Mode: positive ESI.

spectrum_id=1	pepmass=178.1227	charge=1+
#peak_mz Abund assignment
178.123 100 C11H16NO+ (precursor)
119.049 49 C8H7O+ (C3H9N lost)
58.066 18 C3H8N+ (C8H8O lost)
91.054 12 C7H7+ (C4H9NO lost)
147.044 3
105.070 2
161.060 2
131.086 2
133.102 2
59.073 2
119.086 2
159.117 1
133.065 1
55.018 1
95.049 1
120.053 1
93.070 1
Call: Ion formula C11H16NO+; adduct and structure open. Confidence 1.00. Retention time: 3.0 min.
Candidates for C11H16NO [M]+, with the chance of each: (2-formylphenyl)methyl-trimethylazanium, C[N+](C)(C)Cc1ccccc1C=O, p=0.16 | trimethyl(phenacyl)azanium, C[N+](C)(C)CC(=O)c1ccccc1, p=0.09 | (3-formylphenyl)methyl-trimethylazanium, C[N+](C)(C)Cc1cccc(C=O)c1, p=0.06 | not listed, p=0.69

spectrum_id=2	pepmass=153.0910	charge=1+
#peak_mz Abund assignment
95.049 100 C6H7O+ (C3H6O lost)
153.091 62 C9H13O2+ (precursor)
111.080 54 C7H11O+ (C2H2O lost)
111.044 33 C6H7O2+ (C3H6 lost)
88.023 28
93.070 27 C7H9+ (C2H4O2 lost)
107.086 22 C8H11+ (CH2O2 lost)
125.060 20 C7H9O2+ (C2H4 lost)
135.081 20 C9H11O+ (H2O lost)
79.018 18 C5H3O+ (C4H10O lost)
56.965 18
79.055 13 C6H7+ (C3H6O2 lost)
109.065 12 C7H9O+ (C2H4O lost)
83.049 12 C5H7O+ (C4H6O lost)
125.096 9
81.070 9 C6H9+ (C3H4O2 lost)
111.968 8
67.055 7 C5H7+ (C4H6O2 lost)
97.029 7 C5H5O2+ (C4H8 lost)
97.065 7 C6H9O+ (C3H4O lost)
69.034 6 C4H5O+ (C5H8O lost)
57.070 6 C4H9+ (C5H4O2 lost)
55.055 6 C4H7+ (C5H6O2 lost)
95.086 6 C7H11+ (C2H2O2 lost)
91.054 5 C7H7+ (C2H6O2 lost)
109.101 5 C8H13+ (CO2 lost)
55.018 5 C3H3O+ (C6H10O lost)
135.117 5
Call: Ion formula C9H13O2+; adduct and structure open. Confidence 1.00. Retention time: 3.0 min.

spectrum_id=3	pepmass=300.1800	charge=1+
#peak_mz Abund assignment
265.143 100 C15H21O4+ (H2O + NH3 lost)
223.133 73 C13H19O3+ (C2H7NO2 lost)
283.153 48 C15H23O5+ (NH3 lost)
247.133 47 C15H19O3+ (2 H2O + NH3 lost)
99.044 46 C5H7O2+
205.122 35 C13H17O2+ (C2H9NO3 lost)
137.096 21 C9H13O+ (C6H13NO4 lost)
101.060 19 C5H9O2+ (C10H17NO3 lost)
93.070 10 C7H9+
161.096 9 C11H13O+ (C4H13NO4 lost)
95.086 9 C7H11+
187.112 9 C13H15O+ (C2H11NO4 lost)
167.107 9 C10H15O2+ (C5H11NO3 lost)
97.065 9 C6H9O+
133.101 8
183.101 8 C10H15O3+ (C5H11NO2 lost)
163.112 8 C11H15O+ (C4H11NO4 lost)
109.065 7 C7H9O+ (C8H17NO4 lost)
81.070 7 C6H9+
55.055 7 C4H7+
229.123 7 C15H17O2+ (H9NO3 lost)
129.054 7 C6H9O3+ (C9H17NO2 lost)
107.086 7 C8H11+ (C7H15NO5 lost)
165.091 7 C10H13O2+ (C5H13NO3 lost)
155.107 7 C9H15O2+ (C6H11NO3 lost)
139.075 7 C8H11O2+ (C7H15NO3 lost)
95.049 7 C6H7O+
111.081 6 C7H11O+ (C8H15NO4 lost)
Call: C15H26NO5+; most likely C15H22O5 as [M+NH4]+. No structure assigned. Confidence 0.96. Retention time: 3.0 min.

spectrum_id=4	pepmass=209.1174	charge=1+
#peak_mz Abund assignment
191.107 100 C12H15O2+ (H2O lost)
163.112 80 C11H15O+ (CH2O2 lost)
145.101 76 C11H13+ (CH2O2 + H2O lost)
109.065 66 C7H9O+ (C5H8O2 lost)
111.044 42 C6H7O2+ (C6H10O lost)
83.049 30 C5H7O+ (C7H10O2 lost)
99.044 30 C5H7O2+ (C7H10O lost)
84.960 28
93.070 26 C7H9+ (C5H8O3 lost)
105.070 24 C8H9+ (C4H8O3 lost)
119.086 24 C9H11+ (C3H6O3 lost)
133.101 23
111.080 22 C7H11O+ (C5H6O2 lost)
71.049 22 C4H7O+ (C8H10O2 lost)
151.112 20 C10H15O+ (C2H2O2 lost)
107.086 20 C8H11+ (C4H6O3 lost)
135.117 19 C10H15+ (C2H2O3 lost)
81.070 19 C6H9+ (C6H8O3 lost)
109.101 18 C8H13+ (C4H4O3 lost)
147.117 18 C11H15+ (CH2O3 lost)
121.101 16
123.080 16
153.091 16 C9H13O2+ (C3H4O lost)
99.081 16 C6H11O+ (C6H6O2 lost)
149.060 14 C9H9O2+ (C3H8O lost)
153.127 14 C10H17O+ (C2O2 lost)
67.055 13 C5H7+ (C7H10O3 lost)
55.018 13 C3H3O+ (C9H14O2 lost)
Call: Ion formula C12H17O3+; adduct and structure open. Confidence 1.00. Retention time: 3.0 min.

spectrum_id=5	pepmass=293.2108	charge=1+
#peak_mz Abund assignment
99.044 100 C5H7O2+ (C13H22O lost)
123.081 89
125.096 79
229.075 77
107.086 71 C8H11+ (C10H18O3 lost)
95.086 70 C7H11+ (C11H18O3 lost)
127.112 61 C8H15O+ (C10H14O2 lost)
135.081 54 C9H11O+ (C9H18O2 lost)
275.200 52 C18H27O2+ (H2O lost)
93.070 51 C7H9+
71.050 47 C4H7O+
149.096 47 C10H13O+ (C8H16O2 lost)
109.065 47 C7H9O+ (C11H20O2 lost)
147.117 46 C11H15+ (C7H14O3 lost)
165.128 46 C11H17O+ (C7H12O2 lost)
81.070 43 C6H9+
109.101 43 C8H13+ (C10H16O3 lost)
105.070 41 C8H9+ (C10H20O3 lost)
133.101 40
151.112 38 C10H15O+ (C8H14O2 lost)
119.086 37 C9H11+ (C9H18O3 lost)
247.085 36
189.128 35 C13H17O+ (C5H12O2 lost)
121.101 34
155.107 33 C9H15O2+ (C9H14O lost)
95.049 32 C6H7O+ (C12H22O2 lost)
275.164 30
137.096 29 C9H13O+ (C9H16O2 lost)
Call: Ion formula C18H29O3+; adduct and structure open. Confidence 1.00. Retention time: 3.0 min.

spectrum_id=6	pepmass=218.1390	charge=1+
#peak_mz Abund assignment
141.091 100 C8H13O2+ (C2H7NO2 lost)
113.096 66 C7H13O+ (C3H7NO3 lost)
201.112 23 C10H17O4+ (NH3 lost)
186.062 22
123.081 20
95.086 16 C7H11+ (C3H9NO4 lost)
81.070 9 C6H9+ (C4H11NO4 lost)
99.044 8 C5H7O2+ (C5H13NO2 lost)
159.117 6
183.102 5 C10H15O3+ (H2O + NH3 lost)
85.029 5 C4H5O2+ (C6H15NO2 lost)
109.065 5 C7H9O+ (C3H11NO3 lost)
56.965 5
105.070 4
177.056 4
176.078 4
172.953 4
164.049 4
161.096 4
159.080 3
79.054 3
107.086 3
57.034 3
168.052 3
125.096 3
142.095 3
198.090 3
97.101 3
Call: C10H20NO4+; most likely C10H16O4 as [M+NH4]+. No structure assigned. Confidence 0.96. Retention time: 3.0 min.

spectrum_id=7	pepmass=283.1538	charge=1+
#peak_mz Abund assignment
227.128 100 C12H19O4+ (C3H4O lost)
163.112 90 C11H15O+ (C4H8O4 lost)
265.143 58 C15H21O4+ (H2O lost)
135.117 55 C10H15+ (C5H8O5 lost)
99.044 54 C5H7O2+ (C10H16O3 lost)
283.152 45 C15H23O5+ (precursor)
93.070 33 C7H9+ (C8H14O5 lost)
145.101 32 C11H13+ (C4H10O5 lost)
95.086 28 C7H11+ (C8H12O5 lost)
247.133 27 C15H19O3+ (2 H2O lost)
107.049 26 C7H7O+ (C8H16O4 lost)
107.086 23 C8H11+ (C7H12O5 lost)
121.101 19
181.122 18 C11H17O2+ (C4H6O3 lost)
205.122 18 C13H17O2+ (C2H6O3 lost)
183.102 18 C10H15O3+ (C5H8O2 lost)
119.086 18 C9H11+ (C6H12O5 lost)
123.080 15
81.070 14 C6H9+
109.065 13 C7H9O+ (C8H14O4 lost)
85.065 11 C5H9O+ (C10H14O4 lost)
137.096 11 C9H13O+ (C6H10O4 lost)
223.133 11 C13H19O3+ (C2H4O2 lost)
101.060 10 C5H9O2+ (C10H14O3 lost)
187.112 10 C13H15O+ (C2H8O4 lost)
165.091 10 C10H13O2+ (C5H10O3 lost)
95.049 10 C6H7O+ (C9H16O4 lost)
79.054 10 C6H7+
Call: Ion formula C15H23O5+; adduct and structure open. Confidence 1.00. Retention time: 3.1 min.

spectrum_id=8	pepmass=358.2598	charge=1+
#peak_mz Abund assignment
183.102 100 C10H15O3+ (C9H21NO2 lost)
295.190 78 C17H27O4+ (C2H9NO lost)
305.175 66
125.096 60
99.044 60 C5H7O2+
323.185 53
167.107 50 C10H15O2+ (C9H21NO3 lost)
153.091 50 C9H13O2+
277.180 46 C17H25O3+ (C2H11NO2 lost)
151.039 45 C8H7O3+
195.101 44 C11H15O3+ (C8H21NO2 lost)
111.081 43 C7H11O+
109.065 43 C7H9O+
165.091 37 C10H13O2+ (C9H23NO3 lost)
149.096 36 C10H13O+
151.075 35 C9H11O2+
123.081 34
107.086 34 C8H11+
93.070 33 C7H9+
81.070 32 C6H9+
139.075 32 C8H11O2+
95.049 31 C6H7O+
95.086 31 C7H11+
137.060 30 C8H9O2+
143.106 30 C8H15O2+
71.050 30 C4H7O+
127.075 28 C7H11O2+
109.101 28 C8H13+
Call: Ion formula C19H36NO5+; adduct and structure open. Confidence 0.93. Retention time: 3.1 min.

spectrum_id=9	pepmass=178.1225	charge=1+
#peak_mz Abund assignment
178.123 100 C11H16NO+ (precursor)
119.049 47 C8H7O+ (C3H9N lost)
58.066 19 C3H8N+ (C8H8O lost)
91.054 12 C7H7+ (C4H9NO lost)
147.044 3
107.049 3 C7H7O+ (C4H9N lost)
161.060 2
133.101 2
59.074 2
105.070 2
119.085 2
121.101 2
95.086 1
107.086 1
120.052 1
56.965 1
88.022 1
159.117 1
121.065 1
131.086 1
137.096 1
109.065 1
Call: Ion formula C11H16NO+; adduct and structure open. Confidence 1.00. Retention time: 3.2 min.
Candidates for C11H16NO [M]+, with the chance of each: (2-formylphenyl)methyl-trimethylazanium, C[N+](C)(C)Cc1ccccc1C=O, p=0.16 | trimethyl(phenacyl)azanium, C[N+](C)(C)CC(=O)c1ccccc1, p=0.09 | (3-formylphenyl)methyl-trimethylazanium, C[N+](C)(C)Cc1cccc(C=O)c1, p=0.06 | not listed, p=0.69

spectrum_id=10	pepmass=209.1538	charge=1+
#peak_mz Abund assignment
133.101 100
137.096 71 C9H13O+ (C4H8O lost)
135.081 23 C9H11O+ (C4H10O lost)
107.086 21 C8H11+ (C5H10O2 lost)
149.133 20 C11H17+ (C2H4O2 lost)
121.101 19
109.065 15 C7H9O+ (C6H12O lost)
84.960 14
99.044 10 C5H7O2+ (C8H14 lost)
81.070 10 C6H9+ (C7H12O2 lost)
173.133 9 C13H17+ (2 H2O lost)
109.101 8 C8H13+ (C5H8O2 lost)
165.128 8 C11H17O+ (C2H4O lost)
151.112 7 C10H15O+ (C3H6O lost)
153.091 7 C9H13O2+ (C4H8 lost)
83.049 7 C5H7O+ (C8H14O lost)
93.070 6 C7H9+ (C6H12O2 lost)
99.081 6 C6H11O+ (C7H10O lost)
191.143 6 C13H19O+ (H2O lost)
209.154 6 C13H21O2+ (precursor)
123.080 6
69.034 5 C4H5O+ (C9H16O lost)
143.997 5
71.050 5 C4H7O+ (C9H14O lost)
105.070 5 C8H9+ (C5H12O2 lost)
119.086 5 C9H11+ (C4H10O2 lost)
131.086 4 C10H11+ (C3H10O2 lost)
149.060 4
Call: Ion formula C13H21O2+; adduct and structure open. Confidence 1.00. Retention time: 3.2 min.

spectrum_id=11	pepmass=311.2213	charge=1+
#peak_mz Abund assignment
125.096 100
123.081 86
107.086 81 C8H11+
127.112 80 C8H15O+ (C10H16O3 lost)
275.200 75 C18H27O2+ (2 H2O lost)
99.044 72 C5H7O2+
189.128 67
155.107 64 C9H15O2+ (C9H16O2 lost)
95.086 56 C7H11+
71.050 55 C4H7O+
93.070 52 C7H9+
99.081 51 C6H11O+
165.128 49 C11H17O+ (C7H14O3 lost)
193.159 46 C13H21O+ (C5H10O3 lost)
81.070 46 C6H9+
85.065 43 C5H9O+
293.211 42 C18H29O3+ (H2O lost)
119.086 39 C9H11+ (C9H20O4 lost)
175.148 39 C13H19+ (C5H12O4 lost)
149.096 38 C10H13O+ (C8H18O3 lost)
133.101 38
105.070 38 C8H9+
109.101 37 C8H13+
127.075 35 C7H11O2+ (C11H20O2 lost)
121.101 35
137.096 34 C9H13O+ (C9H18O3 lost)
109.065 33 C7H9O+
151.112 33 C10H15O+ (C8H16O3 lost)
Call: Ion formula C18H31O4+; adduct and structure open. Confidence 1.00. Retention time: 3.2 min.

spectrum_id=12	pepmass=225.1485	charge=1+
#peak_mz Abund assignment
207.138 100 C13H19O2+ (H2O lost)
99.044 46 C5H7O2+ (C8H14O lost)
123.081 45
162.007 45
149.096 43 C10H13O+ (C3H8O2 lost)
121.101 43
119.086 43 C9H11+ (C4H10O3 lost)
81.070 41 C6H9+ (C7H12O3 lost)
95.086 40 C7H11+ (C6H10O3 lost)
107.086 39 C8H11+ (C5H10O3 lost)
109.065 38 C7H9O+ (C6H12O2 lost)
84.960 36
137.096 36 C9H13O+ (C4H8O2 lost)
93.070 35 C7H9+ (C6H12O3 lost)
133.101 35
123.117 33 C9H15+ (C4H6O3 lost)
225.148 32 C13H21O3+ (precursor)
95.049 32 C6H7O+ (C7H14O2 lost)
105.070 30 C8H9+ (C5H12O3 lost)
147.117 29 C11H15+ (C2H6O3 lost)
193.099 29
71.049 28 C4H7O+ (C9H14O2 lost)
109.101 24 C8H13+ (C5H8O3 lost)
161.097 23 C11H13O+ (C2H8O2 lost)
189.127 22 C13H17O+ (2 H2O lost)
179.107 22 C11H15O2+ (C2H6O lost)
125.096 22
141.091 22 C8H13O2+ (C5H8O lost)
Call: Ion formula C13H21O3+; adduct and structure open. Confidence 1.00. Retention time: 3.2 min.

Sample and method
Species: Homo sapiens
MS platform: Q Exactive
Study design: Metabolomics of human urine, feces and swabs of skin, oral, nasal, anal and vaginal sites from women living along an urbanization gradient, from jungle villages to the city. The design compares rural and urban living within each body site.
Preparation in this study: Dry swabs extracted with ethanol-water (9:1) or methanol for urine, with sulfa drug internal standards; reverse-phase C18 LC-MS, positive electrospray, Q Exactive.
Extract: ethanol-water (9:1)
Method: C18 positive ESI, Q Exactive
Material: anal region
Clinical group: healthy
Dataset: Amerindians UrbanizationGradient
Accession: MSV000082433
